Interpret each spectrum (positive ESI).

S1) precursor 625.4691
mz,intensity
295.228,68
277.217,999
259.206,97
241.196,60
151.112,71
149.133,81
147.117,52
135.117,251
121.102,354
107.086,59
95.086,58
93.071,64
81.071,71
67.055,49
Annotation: Composition C36H65O8+; not identified further. RT 1022 s.
Fragment ions: 67.055 = C5H7+ | 81.071 = C6H9+ | 93.071 = C7H9+ | 95.086 = C7H11+ | 107.086 = C8H11+ | 121.102 = C9H13+ | 135.117 = C10H15+ | 147.117 = C11H15+ | 149.133 = C11H17+ | 151.112 = C10H15O+ | 241.196 = C18H25+ | 259.206 = C18H27O+ | 277.217 = C18H29O2+ | 295.228 = C18H31O3+

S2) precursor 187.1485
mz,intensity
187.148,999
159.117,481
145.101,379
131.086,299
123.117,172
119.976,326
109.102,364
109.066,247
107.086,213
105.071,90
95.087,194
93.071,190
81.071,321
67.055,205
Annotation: Composition C14H19+; not identified further. RT 1024 s.
Fragment ions: 67.055 = C5H7+ (C9H12 lost) | 81.071 = C6H9+ (C8H10 lost) | 93.071 = C7H9+ (C7H10 lost) | 95.087 = C7H11+ (C7H8 lost) | 105.071 = C8H9+ (C6H10 lost) | 107.086 = C8H11+ (C6H8 lost) | 109.102 = C8H13+ (C6H6 lost) | 123.117 = C9H15+ (C5H4 lost) | 131.086 = C10H11+ (C4H8 lost) | 145.101 = C11H13+ (C3H6 lost) | 159.117 = C12H15+ (C2H4 lost) | 187.148 = C14H19+ precursor

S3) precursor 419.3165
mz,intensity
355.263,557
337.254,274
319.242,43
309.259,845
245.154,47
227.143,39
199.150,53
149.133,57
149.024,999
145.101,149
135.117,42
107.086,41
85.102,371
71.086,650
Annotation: Composition C26H43O4+; not identified further. Likely class: Steroids and steroid derivatives. RT 1032 s.
Fragment ions: 71.086 = C5H11+ | 85.102 = C6H13+ | 107.086 = C8H11+ | 135.117 = C10H15+ | 145.101 = C11H13+ | 149.024 = C8H5O3+ | 149.133 = C11H17+ | 199.150 = C15H19+ | 245.154 = C16H21O2+ (C10H22O2 lost) | 309.259 = C23H33+ (C3H10O4 lost) | 319.242 = C24H31+ (C2H12O4 lost) | 337.254 = C24H33O+ (C2H10O3 lost) | 355.263 = C24H35O2+ (C2H8O2 lost)

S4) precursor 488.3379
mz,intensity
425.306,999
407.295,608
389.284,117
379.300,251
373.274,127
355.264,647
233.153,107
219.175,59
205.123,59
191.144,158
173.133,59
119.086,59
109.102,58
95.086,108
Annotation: Composition C29H46NO5+; not identified further. RT 1037 s.
Fragment ions: 95.086 = C7H11+ | 109.102 = C8H13+ | 119.086 = C9H11+ | 173.133 = C13H17+ | 191.144 = C13H19O+ | 205.123 = C13H17O2+ | 219.175 = C15H23O+ | 355.264 = C24H35O2+ (C5H11NO3 lost) | 373.274 = C24H37O3+ (C5H9NO2 lost) | 379.300 = C27H39O+ (C2H7NO4 lost) | 389.284 = C28H37O+ (CH9NO4 lost) | 407.295 = C28H39O2+ (CH7NO3 lost) | 425.306 = C28H41O3+ (CH5NO2 lost)

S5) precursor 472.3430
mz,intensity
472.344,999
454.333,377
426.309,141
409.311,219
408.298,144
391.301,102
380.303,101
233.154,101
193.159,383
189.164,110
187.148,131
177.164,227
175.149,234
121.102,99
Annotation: Tentative composition C29H46NO4+. RT 1038 s.
Fragment ions: 121.102 = C9H13+ | 175.149 = C13H19+ | 177.164 = C13H21+ | 187.148 = C14H19+ | 189.164 = C14H21+ | 193.159 = C13H21O+ | 233.154 = C15H21O2+ | 391.301 = C28H39O+ (CH7NO3 lost) | 409.311 = C28H41O2+ (CH5NO2 lost) | 454.333 = C29H44NO3+ (H2O lost) | 472.344 = C29H46NO4+ precursor

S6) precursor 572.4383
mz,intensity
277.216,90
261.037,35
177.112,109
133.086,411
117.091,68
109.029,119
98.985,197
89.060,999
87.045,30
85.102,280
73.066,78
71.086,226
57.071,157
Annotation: Level 3: related to the [M+NH4]+ ion of Polidocanol, CCCCCCCCCCCCOCCOCCOCCOCCOCCOCCOCCOCCOCCO, with -C2H4 (-28.0313 Da). Likely C28H58O10, observed as [M+NH4]+. The formula is firmer than the structure. RT 1043 s.
Fragment ions: 57.071 = C4H9+ | 71.086 = C5H11+ | 73.066 = C4H9O+ | 85.102 = C6H13+ | 87.045 = C4H7O2+ | 89.060 = C4H9O2+ | 117.091 = C6H13O2+ | 133.086 = C6H13O3+ | 177.112 = C8H17O4+

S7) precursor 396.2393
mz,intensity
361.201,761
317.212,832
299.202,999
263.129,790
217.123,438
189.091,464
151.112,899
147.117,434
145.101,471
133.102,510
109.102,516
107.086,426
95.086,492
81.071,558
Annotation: C21H34NO6+; most likely C21H30O6 as [M+NH4]+. No structure assigned. RT 1044 s.
Fragment ions: 81.071 = C6H9+ | 95.086 = C7H11+ | 107.086 = C8H11+ | 109.102 = C8H13+ | 133.102 = C10H13+ | 145.101 = C11H13+ | 147.117 = C11H15+ | 151.112 = C10H15O+ | 217.123 = C14H17O2+ (C7H17NO4 lost) | 263.129 = C15H19O4+ (C6H15NO2 lost) | 299.202 = C20H27O2+ (CH7NO4 lost) | 317.212 = C20H29O3+ (CH5NO3 lost) | 361.201 = C21H29O5+ (H2O + NH3 lost)

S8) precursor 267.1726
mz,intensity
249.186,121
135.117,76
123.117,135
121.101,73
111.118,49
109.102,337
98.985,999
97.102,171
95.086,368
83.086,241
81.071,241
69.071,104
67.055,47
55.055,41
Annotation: C12H28O4P+; most likely C12H27O4P as [M+H]+. No structure assigned. Likely class: Organic phosphoric acids and derivatives. RT 1044 s.
Possible structures for C12H27O4P [M+H]+ (probability): Dodecyl dihydrogen phosphate, CCCCCCCCCCCCOP(=O)(O)O, p=11% | not listed, p=89%
Fragment ions: 55.055 = C4H7+ | 67.055 = C5H7+ | 69.071 = C5H9+ (C7H19O4P lost) | 81.071 = C6H9+ (C6H19O4P lost) | 83.086 = C6H11+ (C6H17O4P lost) | 95.086 = C7H11+ (C5H17O4P lost) | 97.102 = C7H13+ (C5H15O4P lost) | 98.985 = H4O4P+ (C12H24 lost) | 109.102 = C8H13+ (C4H15O4P lost) | 111.118 = C8H15+ (C4H13O4P lost) | 121.101 = C9H13+ (C3H15O4P lost) | 123.117 = C9H15+ (C3H13O4P lost) | 135.117 = C10H15+ (C2H13O4P lost)

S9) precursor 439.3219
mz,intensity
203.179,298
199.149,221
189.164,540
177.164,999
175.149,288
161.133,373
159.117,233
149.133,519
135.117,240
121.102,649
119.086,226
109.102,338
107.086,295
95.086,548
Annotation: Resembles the [M+H-H2O]+ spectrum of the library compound (CC(=CCCC(C)C1CCC2(C)C3=CCC4C(C)(C)C(=O)CCC4(C)C3CCC12C)C(=O)O, m/z 437.3414); the precursor differs by +O -CH2. That gives C29H43O3+. The scaffold is a hypothesis. RT 1051 s.
Fragment ions: 95.086 = C7H11+ | 107.086 = C8H11+ | 109.102 = C8H13+ | 119.086 = C9H11+ | 121.102 = C9H13+ | 135.117 = C10H15+ | 149.133 = C11H17+ | 159.117 = C12H15+ | 161.133 = C12H17+ | 175.149 = C13H19+ | 189.164 = C14H21+

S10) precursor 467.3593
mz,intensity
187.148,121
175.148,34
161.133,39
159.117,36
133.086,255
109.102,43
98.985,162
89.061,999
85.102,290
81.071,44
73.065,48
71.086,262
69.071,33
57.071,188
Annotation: Composition C24H51O8+; not identified further. Likely class: Organooxygen compounds. RT 1052 s.
Fragment ions: 57.071 = C4H9+ | 71.086 = C5H11+ | 73.065 = C4H9O+ | 81.071 = C6H9+ | 85.102 = C6H13+ | 89.061 = C4H9O2+ | 109.102 = C8H13+ | 133.086 = C6H13O3+ | 187.148 = C14H19+

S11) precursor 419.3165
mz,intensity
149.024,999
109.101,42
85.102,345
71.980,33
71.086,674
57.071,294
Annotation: Best formula C26H42O4 as [M+H]+; not identified further. RT 1055 s.
Fragment ions: 57.071 = C4H9+ | 71.086 = C5H11+ | 85.102 = C6H13+ | 109.101 = C8H13+ | 149.024 = C8H5O3+

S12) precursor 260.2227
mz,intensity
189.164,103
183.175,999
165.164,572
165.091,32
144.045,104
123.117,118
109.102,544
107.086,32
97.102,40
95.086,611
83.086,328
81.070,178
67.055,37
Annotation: Composition C14H30NO3+; not identified further. RT 1055 s.
Fragment ions: 81.070 = C6H9+ (C8H21NO3 lost) | 83.086 = C6H11+ (C8H19NO3 lost) | 95.086 = C7H11+ (C7H19NO3 lost) | 97.102 = C7H13+ (C7H17NO3 lost) | 109.102 = C8H13+ (C6H17NO3 lost) | 123.117 = C9H15+ (C5H15NO3 lost) | 165.164 = C12H21+ (C2H9NO3 lost) | 183.175 = C12H23O+ (C2H7NO2 lost) | 189.164 = C14H21+ (H9NO3 lost)

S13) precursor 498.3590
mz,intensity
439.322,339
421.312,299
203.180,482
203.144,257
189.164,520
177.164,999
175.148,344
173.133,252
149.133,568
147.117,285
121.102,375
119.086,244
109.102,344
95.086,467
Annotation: Tentative composition C31H48NO4+. RT 1056 s.
Fragment ions: 95.086 = C7H11+ | 109.102 = C8H13+ | 119.086 = C9H11+ | 121.102 = C9H13+ | 147.117 = C11H15+ | 149.133 = C11H17+ | 173.133 = C13H17+ | 175.148 = C13H19+ | 177.164 = C13H21+ | 189.164 = C14H21+ | 203.144 = C14H19O+ | 203.180 = C15H23+ | 421.312 = C29H41O2+ (C2H7NO2 lost) | 439.322 = C29H43O3+ (C2H5NO lost)

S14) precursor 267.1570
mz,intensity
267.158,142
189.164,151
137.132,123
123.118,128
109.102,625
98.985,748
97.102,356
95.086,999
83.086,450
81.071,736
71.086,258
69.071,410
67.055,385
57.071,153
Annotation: Composition C13H24NaO4+; not identified further. This ion alone may not settle the call. RT 1062 s.
Fragment ions: 57.071 = C4H9+ | 67.055 = C5H7+ | 69.071 = C5H9+ (C8H15NaO4 lost) | 71.086 = C5H11+ (C8H13NaO4 lost) | 81.071 = C6H9+ (C7H15NaO4 lost) | 83.086 = C6H11+ (C7H13NaO4 lost) | 95.086 = C7H11+ (C6H13NaO4 lost) | 97.102 = C7H13+ (C6H11NaO4 lost) | 109.102 = C8H13+ (C5H11NaO4 lost) | 123.118 = C9H15+ (C4H9NaO4 lost) | 137.132 = C10H17+ (C3H7NaO4 lost) | 267.158 = C13H24NaO4+ precursor

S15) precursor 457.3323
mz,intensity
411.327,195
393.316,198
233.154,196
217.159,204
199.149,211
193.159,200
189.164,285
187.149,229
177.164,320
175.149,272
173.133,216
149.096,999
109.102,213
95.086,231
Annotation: Composition C29H45O4+; not identified further. RT 1066 s.
Fragment ions: 95.086 = C7H11+ | 109.102 = C8H13+ | 149.096 = C10H13O+ | 173.133 = C13H17+ | 175.149 = C13H19+ | 177.164 = C13H21+ | 187.149 = C14H19+ | 189.164 = C14H21+ | 193.159 = C13H21O+ | 199.149 = C15H19+ | 217.159 = C15H21O+ | 233.154 = C15H21O2+ | 393.316 = C28H41O+ (CH2O2 + H2O lost) | 411.327 = C28H43O2+ (CH2O2 lost)

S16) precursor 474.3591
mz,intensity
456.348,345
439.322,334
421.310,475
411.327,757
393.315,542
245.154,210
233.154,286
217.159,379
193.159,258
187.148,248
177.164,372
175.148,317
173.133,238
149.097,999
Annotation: Composition C29H48NO4+; not identified further. RT 1067 s.
Fragment ions: 149.097 = C10H13O+ | 173.133 = C13H17+ | 175.148 = C13H19+ | 177.164 = C13H21+ | 193.159 = C13H21O+ | 217.159 = C15H21O+ | 233.154 = C15H21O2+ | 245.154 = C16H21O2+ | 393.315 = C28H41O+ (CH7NO3 lost) | 411.327 = C28H43O2+ (CH5NO2 lost) | 421.310 = C29H41O2+ (2 H2O + NH3 lost) | 439.322 = C29H43O3+ (H2O + NH3 lost) | 456.348 = C29H46NO3+ (H2O lost)

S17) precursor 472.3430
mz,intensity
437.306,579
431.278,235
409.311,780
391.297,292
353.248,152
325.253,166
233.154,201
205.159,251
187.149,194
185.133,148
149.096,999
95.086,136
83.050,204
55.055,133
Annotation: Composition C29H46NO4+; not identified further. RT 1073 s.
Fragment ions: 55.055 = C4H7+ | 83.050 = C5H7O+ | 95.086 = C7H11+ | 149.096 = C10H13O+ | 185.133 = C14H17+ | 187.149 = C14H19+ | 205.159 = C14H21O+ | 233.154 = C15H21O2+ | 325.253 = C23H33O+ (C6H13NO3 lost) | 353.248 = C24H33O2+ (C5H13NO2 lost) | 409.311 = C28H41O2+ (CH5NO2 lost) | 437.306 = C29H41O3+ (H2O + NH3 lost)

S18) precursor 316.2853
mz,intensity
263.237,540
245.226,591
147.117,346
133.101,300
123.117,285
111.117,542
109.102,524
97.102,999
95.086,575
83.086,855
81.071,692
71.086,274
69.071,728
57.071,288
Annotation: Composition C18H38NO3+; not identified further. RT 1074 s.
Possible structures for C18H34O3 [M+NH4]+ (probability): FA 18:1+1O, CCCCCCCCC1OC1CCCCCCCC(=O)O, p=48% | not listed, p=52%
Fragment ions: 57.071 = C4H9+ | 69.071 = C5H9+ | 71.086 = C5H11+ | 81.071 = C6H9+ | 83.086 = C6H11+ | 95.086 = C7H11+ | 97.102 = C7H13+ | 109.102 = C8H13+ | 111.117 = C8H15+ | 123.117 = C9H15+ (C9H23NO3 lost) | 133.101 = C10H13+ (C8H25NO3 lost) | 147.117 = C11H15+ (C7H23NO3 lost) | 263.237 = C18H31O+ (2 H2O + NH3 lost)

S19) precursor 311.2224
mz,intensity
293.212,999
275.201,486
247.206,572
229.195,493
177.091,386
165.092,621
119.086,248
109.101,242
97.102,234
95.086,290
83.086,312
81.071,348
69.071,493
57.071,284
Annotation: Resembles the [M+H]+ spectrum of Nephromopsic acid (CCCCCCCCCCCCCC1OC(=O)C(C)C1C(=O)O, m/z 327.2530); the precursor differs by -CH4. Formula C18H30O4, [M+H]+. The scaffold is a hypothesis. RT 1075 s.
Fragment ions: 57.071 = C4H9+ | 69.071 = C5H9+ | 81.071 = C6H9+ | 83.086 = C6H11+ | 95.086 = C7H11+ | 97.102 = C7H13+ | 109.101 = C8H13+ | 119.086 = C9H11+ (C9H20O4 lost) | 165.092 = C10H13O2+ (C8H18O2 lost) | 229.195 = C17H25+ (CH6O4 lost) | 247.206 = C17H27O+ (CH2O2 + H2O lost) | 275.201 = C18H27O2+ (2 H2O lost) | 293.212 = C18H29O3+ (H2O lost)

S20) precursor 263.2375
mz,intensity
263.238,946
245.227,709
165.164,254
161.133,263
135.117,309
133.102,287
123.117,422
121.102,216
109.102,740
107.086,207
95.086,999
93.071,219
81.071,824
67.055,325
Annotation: Composition C18H31O+; not identified further. May be an in-source fragment of S18. RT 1075 s.
Fragment ions: 67.055 = C5H7+ (C13H24O lost) | 81.071 = C6H9+ (C12H22O lost) | 93.071 = C7H9+ (C11H22O lost) | 95.086 = C7H11+ (C11H20O lost) | 107.086 = C8H11+ (C10H20O lost) | 109.102 = C8H13+ (C10H18O lost) | 121.102 = C9H13+ (C9H18O lost) | 123.117 = C9H15+ (C9H16O lost) | 133.102 = C10H13+ (C8H18O lost) | 135.117 = C10H15+ (C8H16O lost) | 161.133 = C12H17+ (C6H14O lost) | 165.164 = C12H21+ (C6H10O lost) | 245.227 = C18H29+ (H2O lost) | 263.238 = C18H31O+ precursor

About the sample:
Organism: Mus musculus
Acquired on: Q-Exactive
Preparation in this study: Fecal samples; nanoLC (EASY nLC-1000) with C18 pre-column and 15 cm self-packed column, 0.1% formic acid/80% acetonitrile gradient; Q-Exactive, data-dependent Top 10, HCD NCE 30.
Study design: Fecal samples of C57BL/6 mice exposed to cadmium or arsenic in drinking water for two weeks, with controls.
Time: 2 weeks exposure
Material: feces
Medium: drinking water
Method: nanoLC Q-Exactive positive DDA
Strain: C57BL/6
Dataset: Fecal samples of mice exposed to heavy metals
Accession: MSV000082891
